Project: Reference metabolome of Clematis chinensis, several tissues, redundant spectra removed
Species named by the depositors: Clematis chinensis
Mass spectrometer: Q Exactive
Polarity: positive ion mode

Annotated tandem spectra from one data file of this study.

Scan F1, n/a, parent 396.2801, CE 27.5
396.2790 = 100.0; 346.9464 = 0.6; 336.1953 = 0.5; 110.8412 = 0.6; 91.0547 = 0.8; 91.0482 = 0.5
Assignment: Unassigned.

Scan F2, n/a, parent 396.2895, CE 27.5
396.2886 = 11.1 C26H38NO2+ precursor; 298.2164 = 4.5 C20H28NO+ (C6H10O lost); 165.1272 = 24.5 C11H17O+; 109.0648 = 6.4 C7H9O+; 108.0810 = 18.1 C7H10N+; 107.0857 = 3.5; 106.0654 = 12.4 C7H8N+; 95.0860 = 4.2 C7H11+; 95.0494 = 4.3 C6H7O+; 93.0703 = 4.7 C7H9+; 91.0547 = 100.0 C7H7+; 81.0704 = 4.1 C6H9+; 69.0993 = 5.1; 67.0548 = 3.4
Assignment: Composition C26H38NO2+; not identified further. (p = 0.98)

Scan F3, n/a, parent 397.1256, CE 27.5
397.1252 = 100.0 C20H22NaO7+ precursor; 379.1136 = 3.4; 367.1152 = 5.9 C19H20NaO6+ (CH2O lost); 218.0547 = 5.1; 203.0651 = 1.7; 202.0599 = 62.0 C10H11NaO3+•; 201.0526 = 4.1 C10H10NaO3+; 187.0363 = 5.1 C9H8NaO3+; 137.0596 = 2.9 C8H9O2+; 97.0287 = 1.3; 95.0861 = 1.8; 81.0704 = 1.4; 70.0331 = 2.1; 69.0342 = 1.9
Assignment: Likely formula C20H22O7 ([M+Na]+, ion C20H22NaO7+). (p = 0.92).
Structure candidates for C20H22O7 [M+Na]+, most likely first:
- 0.20 COc1cc(C(=O)C(CO)Oc2ccc(C=CCO)cc2OC)ccc1O (in silico)
- 0.80 none of these
